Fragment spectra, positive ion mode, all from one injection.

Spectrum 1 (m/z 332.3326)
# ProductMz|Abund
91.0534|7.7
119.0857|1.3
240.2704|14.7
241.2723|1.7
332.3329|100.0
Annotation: [M]+ of C23H42N: Benzyl-dimethyl-tetradecylammonium, CCCCCCCCCCCCCC[N+](C)(C)Cc1ccccc1, or an isomer much like it. Class: Benzene and substituted derivatives. Retention time: 8.4 min.
Fragment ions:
- 91.0534 = C7H7+
- 119.0857 = C9H11+
- 240.2704 = C16H34N+ loss of C7H8
- 332.3329 = C23H42N+ (precursor)
Chance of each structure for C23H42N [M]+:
- Benzyl-dimethyl-tetradecylammonium, CCCCCCCCCCCCCC[N+](C)(C)Cc1ccccc1, p=97%
- not listed, p=3%

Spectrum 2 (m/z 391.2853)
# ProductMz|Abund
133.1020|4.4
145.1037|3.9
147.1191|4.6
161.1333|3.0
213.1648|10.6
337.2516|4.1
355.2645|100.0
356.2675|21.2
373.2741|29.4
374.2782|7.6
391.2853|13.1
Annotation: [M+H-H2O]+, C24H40O5, CC(CCC(=O)O)C1CCC2C3C(O)CC4CC(O)CCC4(C)C3CC(O)C12C, cholic acid [level 2] The isomer CC(CCC(=O)O)C1CCC2(O)C3C(O)CC4CC(O)CCC4(C)C3CCC12C fits about as well. Compound class: Lipids and lipid-like molecules / Steroids and steroid derivatives. Retention time: 5.7 min.
Fragment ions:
- 133.1020 = C10H13+
- 161.1333 = C12H17+
- 213.1648 = C16H21+
- 337.2516 = C24H33O+ loss of 3 H2O
- 355.2645 = C24H35O2+ loss of 2 H2O
- 373.2741 = C24H37O3+ loss of H2O
- 391.2853 = C24H39O4+ (precursor)

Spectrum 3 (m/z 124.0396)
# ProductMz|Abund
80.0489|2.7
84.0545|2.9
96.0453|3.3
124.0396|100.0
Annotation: Likely formula C6H5NO2 ([M+H]+, ion C6H6NO2+). Retention time: 7.8 min.
Fragment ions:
- 80.0489 = C5H6N+ loss of CO2
- 96.0453 = C5H6NO+ loss of CO
- 124.0396 = C6H6NO2+ (precursor)
Chance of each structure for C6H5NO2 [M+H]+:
- nicotinic acid, O=C(O)c1cccnc1, p=48%
- Isonicotinic acid, O=C(O)c1ccncc1, p=17%
- Picolinic acid, O=C(O)c1ccccn1, p=4%
- not listed, p=31%

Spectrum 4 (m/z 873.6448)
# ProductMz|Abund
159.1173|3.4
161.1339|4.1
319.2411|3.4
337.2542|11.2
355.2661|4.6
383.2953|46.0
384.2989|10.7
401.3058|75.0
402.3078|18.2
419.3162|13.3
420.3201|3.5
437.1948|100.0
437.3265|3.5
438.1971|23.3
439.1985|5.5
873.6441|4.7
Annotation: The ion is C52H89O10+. Class: Steroids and steroid derivatives. Retention time: 6.7 min.
Fragment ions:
- 161.1339 = C12H17+
- 337.2542 = C24H33O+
- 355.2661 = C24H35O2+
- 383.2953 = C26H39O2+
- 401.3058 = C26H41O3+
- 419.3162 = C26H43O4+
- 437.1948 = C26H29O6+
- 873.6441 = C52H89O10+ (precursor)
Chance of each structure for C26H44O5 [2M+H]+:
- CCOC(=O)CCC(C)C1CCC2C3C(O)C(O)C4CC(O)CCC4(C)C3CCC12C, p=30%
- not listed, p=70%

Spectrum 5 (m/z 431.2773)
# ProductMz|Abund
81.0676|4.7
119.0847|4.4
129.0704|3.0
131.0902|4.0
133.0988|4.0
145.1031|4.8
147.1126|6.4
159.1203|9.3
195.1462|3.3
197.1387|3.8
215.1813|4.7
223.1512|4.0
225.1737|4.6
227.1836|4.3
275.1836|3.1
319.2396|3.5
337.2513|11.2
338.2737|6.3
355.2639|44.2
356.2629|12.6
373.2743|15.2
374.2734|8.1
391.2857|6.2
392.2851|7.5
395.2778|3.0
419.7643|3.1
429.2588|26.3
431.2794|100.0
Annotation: The ion is C24H40NaO5+. Retention time: 5.4 min.
Fragment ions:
- 129.0704 = C10H9+
- 215.1813 = C16H23+
- 275.1836 = C14H27O5+
- 431.2794 = C24H40NaO5+ (precursor)

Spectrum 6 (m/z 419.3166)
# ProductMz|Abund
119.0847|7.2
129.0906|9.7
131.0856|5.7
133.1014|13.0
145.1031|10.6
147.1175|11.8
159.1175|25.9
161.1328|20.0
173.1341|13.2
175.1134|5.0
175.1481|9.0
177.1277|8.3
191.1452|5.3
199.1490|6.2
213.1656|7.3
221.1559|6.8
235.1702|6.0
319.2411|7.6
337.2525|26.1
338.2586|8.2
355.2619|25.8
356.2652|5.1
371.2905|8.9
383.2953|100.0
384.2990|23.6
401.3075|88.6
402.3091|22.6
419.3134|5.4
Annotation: Level 3: related to the [M+H-H2O]+ ion of Muricholic acid, CC(CCC(=O)O)C1CCC2C3C(O)C(O)C4CC(O)CCC4(C)C3CCC12C, with +C2H4 (+28.0313 Da). Ion formula C26H43O4+. Treat the relationship as a lead only. Retention time: 6.6 min.
Fragment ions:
- 119.0847 = C9H11+
- 131.0856 = C10H11+
- 133.1014 = C10H13+
- 147.1175 = C11H15+
- 159.1175 = C12H15+
- 161.1328 = C12H17+
- 173.1341 = C13H17+
- 175.1134 = C12H15O+
- 175.1481 = C13H19+
- 177.1277 = C12H17O+
- 199.1490 = C15H19+
- 213.1656 = C16H21+
- 235.1702 = C15H23O2+
- 319.2411 = C24H31+
- 337.2525 = C24H33O+ loss of C2H10O3
- 355.2619 = C24H35O2+ loss of C2H8O2
- 383.2953 = C26H39O2+ loss of 2 H2O
- 401.3075 = C26H41O3+ loss of H2O
- 419.3134 = C26H43O4+ (precursor)

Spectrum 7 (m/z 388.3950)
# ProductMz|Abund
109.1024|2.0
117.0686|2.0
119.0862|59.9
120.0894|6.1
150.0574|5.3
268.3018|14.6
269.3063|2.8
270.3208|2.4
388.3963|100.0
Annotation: The ion is C27H50N+. Retention time: 9.8 min.
Fragment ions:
- 119.0862 = C9H11+
- 268.3018 = C18H38N+
- 388.3963 = C27H50N+ (precursor)

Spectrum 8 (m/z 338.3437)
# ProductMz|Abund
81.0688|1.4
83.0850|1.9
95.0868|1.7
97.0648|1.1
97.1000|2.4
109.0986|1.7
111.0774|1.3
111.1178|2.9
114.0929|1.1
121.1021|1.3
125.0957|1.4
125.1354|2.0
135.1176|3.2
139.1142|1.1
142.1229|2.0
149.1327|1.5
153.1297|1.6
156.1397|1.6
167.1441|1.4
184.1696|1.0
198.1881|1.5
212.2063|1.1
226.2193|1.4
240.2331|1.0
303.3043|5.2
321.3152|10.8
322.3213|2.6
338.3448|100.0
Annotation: [M+H]+ of FA 22:1 amide, C22H43NO. Retention time: 11.6 min.
Fragment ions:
- 81.0688 = C6H9+
- 83.0850 = C6H11+
- 95.0868 = C7H11+
- 97.0648 = C6H9O+
- 97.1000 = C7H13+
- 111.1178 = C8H15+
- 114.0929 = C6H12NO+
- 121.1021 = C9H13+
- 125.0957 = C8H13O+
- 135.1176 = C10H15+
- 142.1229 = C8H16NO+
- 149.1327 = C11H17+
- 156.1397 = C9H18NO+
- 167.1441 = C11H19O+
- 184.1696 = C11H22NO+
- 240.2331 = C15H30NO+ loss of C7H14
- 303.3043 = C22H39+ loss of H2O + NH3
- 321.3152 = C22H41O+ loss of NH3
- 338.3448 = C22H44NO+ (precursor)

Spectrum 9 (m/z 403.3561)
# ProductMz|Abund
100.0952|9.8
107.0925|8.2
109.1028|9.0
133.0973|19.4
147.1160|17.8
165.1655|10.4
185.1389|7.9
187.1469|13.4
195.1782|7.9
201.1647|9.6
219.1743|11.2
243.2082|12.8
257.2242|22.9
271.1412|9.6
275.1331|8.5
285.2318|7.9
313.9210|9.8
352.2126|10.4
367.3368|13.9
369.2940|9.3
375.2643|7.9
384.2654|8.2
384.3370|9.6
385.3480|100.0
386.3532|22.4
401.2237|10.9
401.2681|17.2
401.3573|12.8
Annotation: The ion is C27H47O2+. Class: Steroids and steroid derivatives. Retention time: 8.5 min.
Fragment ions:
- 109.1028 = C8H13+
- 147.1160 = C11H15+
- 187.1469 = C14H19+
- 201.1647 = C15H21+
- 219.1743 = C15H23O+
- 243.2082 = C18H27+
- 257.2242 = C19H29+
- 367.3368 = C27H43+ loss of 2 H2O
- 385.3480 = C27H45O+ loss of H2O
Chance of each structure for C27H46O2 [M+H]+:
- 5Alpha-Cholestan-3Beta-Ol-6-One, CC(C)CCCC(C)C1CCC2C3CC(=O)C4CC(O)CCC4(C)C3CCC12C, p=10%
- 25-Hydroxycholesterol, CC(CCCC(C)(C)O)C1CCC2C3CC=C4CC(O)CCC4(C)C3CCC12C, p=7%
- 20S-Hydroxycholesterol, CC(C)CCCC(C)(O)C1CCC2C3CC=C4CC(O)CCC4(C)C3CCC21C, p=5%
- not listed, p=78%

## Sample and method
Organism: Mus musculus
Mass spectrometer: maXis
Preparation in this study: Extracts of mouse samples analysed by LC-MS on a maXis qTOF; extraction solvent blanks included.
Run details: model: MUP-uPA
Project: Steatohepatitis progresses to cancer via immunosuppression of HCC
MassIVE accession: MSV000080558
